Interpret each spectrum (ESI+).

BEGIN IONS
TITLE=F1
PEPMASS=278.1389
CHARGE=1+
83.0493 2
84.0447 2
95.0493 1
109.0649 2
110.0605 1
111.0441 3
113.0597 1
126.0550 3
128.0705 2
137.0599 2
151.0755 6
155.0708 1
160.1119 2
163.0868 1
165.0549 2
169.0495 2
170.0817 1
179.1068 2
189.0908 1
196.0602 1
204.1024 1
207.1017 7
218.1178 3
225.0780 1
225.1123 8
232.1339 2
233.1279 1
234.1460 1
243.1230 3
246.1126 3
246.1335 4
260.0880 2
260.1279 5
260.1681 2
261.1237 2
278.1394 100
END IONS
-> The ion is C15H20NO4+. (p = 0.99). Eluted at 157 s.
Peak assignments: 278.1394: C15H20NO4+ (precursor); 260.1279: C15H18NO3+; 246.1126: C14H16NO3+; 232.1339: C14H18NO2+; 225.1123: C12H17O4+; 218.1178: C13H16NO2+; 207.1017: C12H15O3+; 204.1024: C12H14NO2+; 196.0602: C9H10NO4+; 189.0908: C12H13O2+; 179.1068: C11H15O2+; 170.0817: C8H12NO3+; 169.0495: C8H9O4+; 165.0549: C9H9O3+; 160.1119: C11H14N+; 155.0708: C8H11O3+; 151.0755: C9H11O2+; 137.0599: C8H9O2+; 128.0705: C6H10NO2+; 126.0550: C6H8NO2+; 113.0597: C6H9O2+; 111.0441: C6H7O2+; 110.0605: C6H8NO+; 109.0649: C7H9O+; 95.0493: C6H7O+; 84.0447: C4H6NO+; 83.0493: C5H7O+

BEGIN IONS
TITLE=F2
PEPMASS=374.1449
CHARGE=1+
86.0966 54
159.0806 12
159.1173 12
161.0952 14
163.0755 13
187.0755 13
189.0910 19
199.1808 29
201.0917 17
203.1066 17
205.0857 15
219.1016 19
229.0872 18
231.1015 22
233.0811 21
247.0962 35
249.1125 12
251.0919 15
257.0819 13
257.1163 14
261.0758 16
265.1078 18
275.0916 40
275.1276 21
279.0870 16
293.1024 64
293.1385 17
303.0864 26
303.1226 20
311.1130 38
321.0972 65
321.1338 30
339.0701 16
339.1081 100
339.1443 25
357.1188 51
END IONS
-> The ion is C16H24NO9+. (p = 1.00). Eluted at 164 s.
Peak assignments: 357.1188: C16H21O9+; 339.1081: C16H19O8+; 321.0972: C16H17O7+; 311.1130: C15H19O7+; 303.0864: C16H15O6+; 293.1024: C15H17O6+; 279.0870: C14H15O6+; 275.0916: C15H15O5+; 265.1078: C14H17O5+; 261.0758: C14H13O5+; 257.0819: C15H13O4+; 251.0919: C13H15O5+; 249.1125: C14H17O4+; 247.0962: C14H15O4+; 233.0811: C13H13O4+; 231.1015: C14H15O3+; 219.1016: C13H15O3+; 205.0857: C12H13O3+; 203.1066: C13H15O2+; 201.0917: C13H13O2+; 189.0910: C12H13O2+; 187.0755: C12H11O2+; 163.0755: C10H11O2+; 159.1173: C12H15+; 159.0806: C11H11O+

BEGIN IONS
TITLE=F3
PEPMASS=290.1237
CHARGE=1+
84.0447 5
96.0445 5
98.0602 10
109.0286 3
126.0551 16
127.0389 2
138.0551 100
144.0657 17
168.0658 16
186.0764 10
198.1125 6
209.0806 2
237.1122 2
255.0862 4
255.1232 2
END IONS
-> The ion is C12H20NO7+. Class: Organooxygen compounds. (p = 1.00). Eluted at 154 s.
Peak assignments: 255.0862: C12H15O6+; 198.1125: C10H16NO3+; 186.0764: C8H12NO4+; 168.0658: C8H10NO3+; 144.0657: C6H10NO3+; 138.0551: C7H8NO2+; 126.0551: C6H8NO2+; 98.0602: C5H8NO+; 96.0445: C5H6NO+; 84.0447: C4H6NO+

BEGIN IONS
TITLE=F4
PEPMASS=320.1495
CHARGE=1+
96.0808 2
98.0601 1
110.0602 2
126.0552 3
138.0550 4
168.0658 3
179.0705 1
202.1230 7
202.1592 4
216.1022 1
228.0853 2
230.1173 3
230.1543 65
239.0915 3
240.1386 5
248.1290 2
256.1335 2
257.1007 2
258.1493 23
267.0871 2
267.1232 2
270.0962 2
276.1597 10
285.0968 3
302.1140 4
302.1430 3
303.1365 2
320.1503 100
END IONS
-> Likely formula C17H21NO5 ([M+H]+, ion C17H22NO5+). (p = 0.87). Eluted at 166 s.
Peak assignments: 320.1503: C17H22NO5+ (precursor); 276.1597: C16H22NO3+; 258.1493: C16H20NO2+; 240.1386: C16H18NO+; 239.0915: C12H15O5+; 230.1543: C15H20NO+; 230.1173: C14H16NO2+; 202.1592: C14H20N+; 202.1230: C13H16NO+; 168.0658: C8H10NO3+; 138.0550: C7H8NO2+; 126.0552: C6H8NO2+

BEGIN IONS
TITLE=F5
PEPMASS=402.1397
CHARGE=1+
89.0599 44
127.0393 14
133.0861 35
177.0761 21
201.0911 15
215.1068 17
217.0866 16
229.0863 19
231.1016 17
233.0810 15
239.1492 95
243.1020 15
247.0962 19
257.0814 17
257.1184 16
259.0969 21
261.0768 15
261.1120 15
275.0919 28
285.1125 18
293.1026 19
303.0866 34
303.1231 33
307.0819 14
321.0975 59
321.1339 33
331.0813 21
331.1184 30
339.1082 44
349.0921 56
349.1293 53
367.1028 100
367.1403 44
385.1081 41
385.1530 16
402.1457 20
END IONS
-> Likely formula C17H20O10 ([M+NH4]+, ion C17H24NO10+). (p = 0.97). Eluted at 164 s.
Peak assignments: 367.1028: C17H19O9+; 349.0921: C17H17O8+; 339.1082: C16H19O8+; 331.0813: C17H15O7+; 321.0975: C16H17O7+; 307.0819: C15H15O7+; 303.0866: C16H15O6+; 293.1026: C15H17O6+; 275.0919: C15H15O5+; 261.1120: C15H17O4+; 261.0768: C14H13O5+; 259.0969: C15H15O4+; 257.1184: C16H17O3+; 257.0814: C15H13O4+; 247.0962: C14H15O4+; 243.1020: C15H15O3+; 233.0810: C13H13O4+; 231.1016: C14H15O3+; 229.0863: C14H13O3+; 217.0866: C13H13O3+; 215.1068: C14H15O2+; 201.0911: C13H13O2+; 177.0761: C7H13O5+; 127.0393: C6H7O3+; 89.0599: C4H9O2+

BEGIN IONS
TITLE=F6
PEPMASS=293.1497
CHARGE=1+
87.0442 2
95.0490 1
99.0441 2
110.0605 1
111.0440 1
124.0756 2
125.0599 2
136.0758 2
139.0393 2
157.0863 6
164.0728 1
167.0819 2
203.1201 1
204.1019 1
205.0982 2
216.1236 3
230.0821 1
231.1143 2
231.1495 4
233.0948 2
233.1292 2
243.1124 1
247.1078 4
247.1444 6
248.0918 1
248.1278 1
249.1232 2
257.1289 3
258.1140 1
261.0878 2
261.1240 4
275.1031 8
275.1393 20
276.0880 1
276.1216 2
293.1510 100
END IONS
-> The ion is C15H21N2O4+. (p = 1.00). Eluted at 150 s.
Peak assignments: 293.1510: C15H21N2O4+ (precursor); 275.1393: C15H19N2O3+; 261.1240: C14H17N2O3+; 257.1289: C15H17N2O2+; 249.1232: C13H17N2O3+; 248.1278: C14H18NO3+; 248.0918: C13H14NO4+; 247.1444: C14H19N2O2+; 247.1078: C13H15N2O3+; 243.1124: C14H15N2O2+; 233.1292: C13H17N2O2+; 231.1495: C14H19N2O+; 230.0821: C13H12NO3+; 216.1236: C10H18NO4+; 205.0982: C11H13N2O2+; 204.1019: C12H14NO2+; 167.0819: C8H11N2O2+; 157.0863: C8H13O3+; 139.0393: C7H7O3+; 136.0758: C8H10NO+; 125.0599: C7H9O2+; 124.0756: C7H10NO+; 111.0440: C6H7O2+; 110.0605: C6H8NO+; 99.0441: C5H7O2+; 95.0490: C6H7O+; 87.0442: C4H7O2+

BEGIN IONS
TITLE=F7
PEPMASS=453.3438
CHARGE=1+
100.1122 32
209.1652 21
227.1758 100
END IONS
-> The ion is C24H45N4O4+. (p = 0.91). Eluted at 172 s.
Peak assignments: 227.1758: C12H23N2O2+; 209.1652: C12H21N2O+; 100.1122: C6H14N+

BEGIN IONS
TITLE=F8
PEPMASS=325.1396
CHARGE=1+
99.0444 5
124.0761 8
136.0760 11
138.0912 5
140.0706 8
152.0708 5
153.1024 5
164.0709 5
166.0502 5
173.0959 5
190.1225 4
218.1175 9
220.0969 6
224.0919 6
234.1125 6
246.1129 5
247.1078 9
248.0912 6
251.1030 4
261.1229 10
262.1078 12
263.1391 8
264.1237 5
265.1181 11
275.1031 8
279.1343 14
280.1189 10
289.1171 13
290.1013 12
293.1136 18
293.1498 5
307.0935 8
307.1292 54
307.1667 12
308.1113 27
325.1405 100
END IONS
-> The ion is C15H21N2O6+. (p = 0.99). Eluted at 153 s.
Peak assignments: 325.1405: C15H21N2O6+ (precursor); 307.1292: C15H19N2O5+; 293.1136: C14H17N2O5+; 280.1189: C14H18NO5+; 279.1343: C14H19N2O4+; 275.1031: C14H15N2O4+; 265.1181: C13H17N2O4+; 264.1237: C14H18NO4+; 263.1391: C14H19N2O3+; 262.1078: C14H16NO4+; 261.1229: C14H17N2O3+; 251.1030: C12H15N2O4+; 248.0912: C13H14NO4+; 247.1078: C13H15N2O3+; 246.1129: C14H16NO3+; 234.1125: C13H16NO3+; 224.0919: C11H14NO4+; 220.0969: C12H14NO3+; 218.1175: C13H16NO2+; 190.1225: C12H16NO+; 173.0959: C12H13O+; 166.0502: C8H8NO3+; 164.0709: C9H10NO2+; 153.1024: C8H13N2O+; 152.0708: C8H10NO2+; 140.0706: C7H10NO2+; 138.0912: C8H12NO+; 136.0760: C8H10NO+; 124.0761: C7H10NO+; 99.0444: C5H7O2+

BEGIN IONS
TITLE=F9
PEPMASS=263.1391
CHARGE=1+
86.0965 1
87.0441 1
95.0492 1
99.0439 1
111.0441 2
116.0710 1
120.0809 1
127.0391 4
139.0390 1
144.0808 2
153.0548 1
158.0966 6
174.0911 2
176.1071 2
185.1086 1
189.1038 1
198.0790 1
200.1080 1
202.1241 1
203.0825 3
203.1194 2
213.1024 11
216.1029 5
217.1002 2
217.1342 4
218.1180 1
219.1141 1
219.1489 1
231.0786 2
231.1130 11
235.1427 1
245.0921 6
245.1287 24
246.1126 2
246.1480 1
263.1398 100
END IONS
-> The ion is C14H19N2O3+. (p = 1.00). Eluted at 161 s.
Peak assignments: 263.1398: C14H19N2O3+ (precursor); 246.1126: C14H16NO3+; 245.1287: C14H17N2O2+; 231.1130: C13H15N2O2+; 219.1489: C13H19N2O+; 218.1180: C13H16NO2+; 217.1342: C13H17N2O+; 216.1029: C13H14NO2+; 213.1024: C13H13N2O+; 203.0825: C11H11N2O2+; 200.1080: C13H14NO+; 176.1071: C11H14NO+; 174.0911: C11H12NO+; 158.0966: C11H12N+; 153.0548: C8H9O3+; 144.0808: C10H10N+; 139.0390: C7H7O3+; 127.0391: C6H7O3+; 120.0809: C8H10N+; 116.0710: C5H10NO2+; 111.0441: C6H7O2+; 99.0439: C5H7O2+; 95.0492: C6H7O+; 87.0441: C4H7O2+; 86.0965: C5H12N+

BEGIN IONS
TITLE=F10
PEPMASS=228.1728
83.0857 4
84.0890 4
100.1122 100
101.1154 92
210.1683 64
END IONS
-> Not annotated. Eluted at 171 s.

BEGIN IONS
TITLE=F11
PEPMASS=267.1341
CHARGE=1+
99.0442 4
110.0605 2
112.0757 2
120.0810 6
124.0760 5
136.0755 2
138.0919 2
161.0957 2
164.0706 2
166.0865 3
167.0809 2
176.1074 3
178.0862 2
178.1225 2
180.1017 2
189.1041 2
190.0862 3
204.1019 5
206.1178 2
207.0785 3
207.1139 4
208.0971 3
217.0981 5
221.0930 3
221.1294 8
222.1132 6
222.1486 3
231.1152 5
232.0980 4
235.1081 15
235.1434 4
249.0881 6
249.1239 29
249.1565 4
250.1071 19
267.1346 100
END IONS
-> The ion is C13H19N2O4+. (p = 0.92). Eluted at 150 s.
Peak assignments: 267.1346: C13H19N2O4+ (precursor); 250.1071: C13H16NO4+; 249.1239: C13H17N2O3+; 235.1081: C12H15N2O3+; 232.0980: C13H14NO3+; 222.1132: C12H16NO3+; 221.1294: C12H17N2O2+; 221.0930: C11H13N2O3+; 217.0981: C12H13N2O2+; 208.0971: C11H14NO3+; 207.1139: C11H15N2O2+; 206.1178: C12H16NO2+; 204.1019: C12H14NO2+; 190.0862: C11H12NO2+; 180.1017: C10H14NO2+; 178.1225: C11H16NO+; 178.0862: C10H12NO2+; 176.1074: C11H14NO+; 167.0809: C8H11N2O2+; 166.0865: C9H12NO2+; 164.0706: C9H10NO2+; 161.0957: C11H13O+; 138.0919: C8H12NO+; 136.0755: C8H10NO+; 124.0760: C7H10NO+; 120.0810: C8H10N+; 112.0757: C6H10NO+; 110.0605: C6H8NO+; 99.0442: C5H7O2+

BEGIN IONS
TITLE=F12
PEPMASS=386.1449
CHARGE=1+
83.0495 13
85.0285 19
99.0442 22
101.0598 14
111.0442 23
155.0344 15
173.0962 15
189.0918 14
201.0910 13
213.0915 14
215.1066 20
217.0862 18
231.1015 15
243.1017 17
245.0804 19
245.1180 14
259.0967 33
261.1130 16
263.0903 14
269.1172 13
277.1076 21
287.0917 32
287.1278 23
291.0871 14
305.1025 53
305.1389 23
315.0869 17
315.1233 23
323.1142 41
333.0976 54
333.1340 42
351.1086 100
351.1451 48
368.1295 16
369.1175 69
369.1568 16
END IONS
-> Likely formula C17H20O9 ([M+NH4]+, ion C17H24NO9+). (p = 0.94). Eluted at 168 s.
Peak assignments: 369.1175: C17H21O9+; 351.1086: C17H19O8+; 333.0976: C17H17O7+; 315.0869: C17H15O6+; 305.1025: C16H17O6+; 291.0871: C15H15O6+; 287.0917: C16H15O5+; 277.1076: C15H17O5+; 261.1130: C15H17O4+; 259.0967: C15H15O4+; 245.1180: C15H17O3+; 245.0804: C14H13O4+; 243.1017: C15H15O3+; 231.1015: C14H15O3+; 217.0862: C13H13O3+; 215.1066: C14H15O2+; 213.0915: C14H13O2+; 201.0910: C13H13O2+; 189.0918: C12H13O2+; 173.0962: C12H13O+; 155.0344: C7H7O4+; 111.0442: C6H7O2+; 101.0598: C5H9O2+; 99.0442: C5H7O2+; 85.0285: C4H5O2+; 83.0495: C5H7O+

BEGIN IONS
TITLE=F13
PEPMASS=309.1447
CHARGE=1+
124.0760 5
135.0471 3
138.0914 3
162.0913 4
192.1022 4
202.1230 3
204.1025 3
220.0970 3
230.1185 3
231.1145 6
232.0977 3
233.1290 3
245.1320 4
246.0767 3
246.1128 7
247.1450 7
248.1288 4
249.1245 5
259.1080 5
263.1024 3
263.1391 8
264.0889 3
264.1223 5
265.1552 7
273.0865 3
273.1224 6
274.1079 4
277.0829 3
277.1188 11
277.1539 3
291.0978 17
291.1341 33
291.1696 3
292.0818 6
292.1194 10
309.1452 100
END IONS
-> The ion is C15H21N2O5+. (p = 1.00). Eluted at 173 s.
Peak assignments: 309.1452: C15H21N2O5+ (precursor); 291.1341: C15H19N2O4+; 277.1188: C14H17N2O4+; 274.1079: C15H16NO4+; 265.1552: C14H21N2O3+; 263.1391: C14H19N2O3+; 263.1024: C13H15N2O4+; 259.1080: C14H15N2O3+; 249.1245: C13H17N2O3+; 248.1288: C14H18NO3+; 247.1450: C14H19N2O2+; 246.1128: C14H16NO3+; 246.0767: C13H12NO4+; 233.1290: C13H17N2O2+; 232.0977: C13H14NO3+; 230.1185: C14H16NO2+; 220.0970: C12H14NO3+; 204.1025: C12H14NO2+; 202.1230: C13H16NO+; 192.1022: C11H14NO2+; 162.0913: C10H12NO+; 138.0914: C8H12NO+; 124.0760: C7H10NO+

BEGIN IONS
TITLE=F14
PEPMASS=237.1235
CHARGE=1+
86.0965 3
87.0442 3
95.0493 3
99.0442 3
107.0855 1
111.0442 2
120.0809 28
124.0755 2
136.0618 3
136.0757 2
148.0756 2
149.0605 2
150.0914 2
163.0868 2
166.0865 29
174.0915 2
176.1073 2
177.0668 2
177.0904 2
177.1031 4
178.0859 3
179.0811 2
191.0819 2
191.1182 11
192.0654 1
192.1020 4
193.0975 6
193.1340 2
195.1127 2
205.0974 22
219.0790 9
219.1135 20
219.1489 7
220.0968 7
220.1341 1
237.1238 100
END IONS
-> The ion is C12H17N2O3+. (p = 1.00). Eluted at 146 s.
Peak assignments: 237.1238: C12H17N2O3+ (precursor); 220.0968: C12H14NO3+; 219.1135: C12H15N2O2+; 205.0974: C11H13N2O2+; 195.1127: C10H15N2O2+; 193.1340: C11H17N2O+; 193.0975: C10H13N2O2+; 192.1020: C11H14NO2+; 192.0654: C10H10NO3+; 191.1182: C11H15N2O+; 191.0819: C10H11N2O2+; 179.0811: C9H11N2O2+; 178.0859: C10H12NO2+; 177.1031: C10H13N2O+; 177.0904: C11H13O2+; 177.0668: C9H9N2O2+; 176.1073: C11H14NO+; 174.0915: C11H12NO+; 166.0865: C9H12NO2+; 163.0868: C9H11N2O+; 150.0914: C9H12NO+; 149.0605: C9H9O2+; 148.0756: C9H10NO+; 136.0757: C8H10NO+; 124.0755: C7H10NO+; 120.0809: C8H10N+; 111.0442: C6H7O2+; 107.0855: C8H11+; 99.0442: C5H7O2+; 95.0493: C6H7O+; 87.0442: C4H7O2+; 86.0965: C5H12N+

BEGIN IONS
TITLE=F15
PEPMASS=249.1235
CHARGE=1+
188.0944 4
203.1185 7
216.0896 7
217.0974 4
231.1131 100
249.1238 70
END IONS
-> The ion is C13H17N2O3+. (p = 1.00). Eluted at 159 s.
Peak assignments: 249.1238: C13H17N2O3+ (precursor); 231.1131: C13H15N2O2+; 217.0974: C12H13N2O2+; 203.1185: C12H15N2O+

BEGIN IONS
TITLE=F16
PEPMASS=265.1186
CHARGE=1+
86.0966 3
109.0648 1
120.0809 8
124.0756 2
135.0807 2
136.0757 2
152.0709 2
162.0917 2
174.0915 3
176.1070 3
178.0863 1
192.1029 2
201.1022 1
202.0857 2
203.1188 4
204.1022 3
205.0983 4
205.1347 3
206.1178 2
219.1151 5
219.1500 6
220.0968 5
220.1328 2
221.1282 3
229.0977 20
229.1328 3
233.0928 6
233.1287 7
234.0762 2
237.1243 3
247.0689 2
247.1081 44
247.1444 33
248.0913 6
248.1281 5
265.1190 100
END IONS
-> The ion is C13H17N2O4+. (p = 1.00). Eluted at 157 s.
Peak assignments: 265.1190: C13H17N2O4+ (precursor); 248.0913: C13H14NO4+; 247.1081: C13H15N2O3+; 237.1243: C12H17N2O3+; 234.0762: C12H12NO4+; 233.0928: C12H13N2O3+; 229.0977: C13H13N2O2+; 221.1282: C12H17N2O2+; 220.0968: C12H14NO3+; 206.1178: C12H16NO2+; 205.0983: C11H13N2O2+; 204.1022: C12H14NO2+; 203.1188: C12H15N2O+; 202.0857: C12H12NO2+; 176.1070: C11H14NO+; 174.0915: C11H12NO+; 162.0917: C10H12NO+; 152.0709: C8H10NO2+; 136.0757: C8H10NO+; 120.0809: C8H10N+; 86.0966: C5H12N+

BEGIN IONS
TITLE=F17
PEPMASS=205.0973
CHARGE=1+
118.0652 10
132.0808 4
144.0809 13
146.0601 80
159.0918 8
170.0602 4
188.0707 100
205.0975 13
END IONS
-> Putatively Tryptophan (C11H12N2O2, [M+H]+): C(=O)(O)C(N)Cc1c[nH]c2ccccc12 Ambiguous: O=C(O)CNCc1c[nH]c2ccccc12 fits too. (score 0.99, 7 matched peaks) Co-elutes with F14, which gives this ion as a fragment: possibly formed in the source. Eluted at 149 s.
Peak assignments: 205.0975: C11H13N2O2+ (precursor); 188.0707: C11H10NO2+; 170.0602: C11H8NO+; 159.0918: C10H11N2+; 146.0601: C9H8NO+; 144.0809: C10H10N+; 132.0808: C9H10N+; 118.0652: C8H8N+

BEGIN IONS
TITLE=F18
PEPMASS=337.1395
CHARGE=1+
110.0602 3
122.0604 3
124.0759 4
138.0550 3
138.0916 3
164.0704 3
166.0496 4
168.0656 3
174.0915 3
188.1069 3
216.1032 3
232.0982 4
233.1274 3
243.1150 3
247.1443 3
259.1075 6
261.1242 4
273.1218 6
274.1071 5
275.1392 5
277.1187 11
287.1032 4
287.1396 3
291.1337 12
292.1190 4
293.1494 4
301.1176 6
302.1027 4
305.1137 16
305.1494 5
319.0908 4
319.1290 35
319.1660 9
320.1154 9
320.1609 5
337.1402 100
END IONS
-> The ion is C16H21N2O6+. (p = 0.99). Eluted at 168 s.
Peak assignments: 337.1402: C16H21N2O6+ (precursor); 319.1290: C16H19N2O5+; 305.1137: C15H17N2O5+; 302.1027: C16H16NO5+; 293.1494: C15H21N2O4+; 292.1190: C15H18NO5+; 291.1337: C15H19N2O4+; 287.1032: C15H15N2O4+; 277.1187: C14H17N2O4+; 275.1392: C15H19N2O3+; 274.1071: C15H16NO4+; 273.1218: C12H19NO6+•; 261.1242: C14H17N2O3+; 259.1075: C14H15N2O3+; 247.1443: C14H19N2O2+; 188.1069: C12H14NO+; 174.0915: C11H12NO+; 168.0656: C8H10NO3+; 166.0496: C8H8NO3+; 164.0704: C9H10NO2+; 138.0916: C8H12NO+; 138.0550: C7H8NO2+; 124.0759: C7H10NO+; 122.0604: C7H8NO+; 110.0602: C6H8NO+

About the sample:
Source given for the study: Ocean Environmental Samples
Acquired on: Q Exactive
Method: Q Exactive
Setting: ocean, CCE P2107 cruise
Project: 220420 CCEP2107JA EnvMetabOrbi
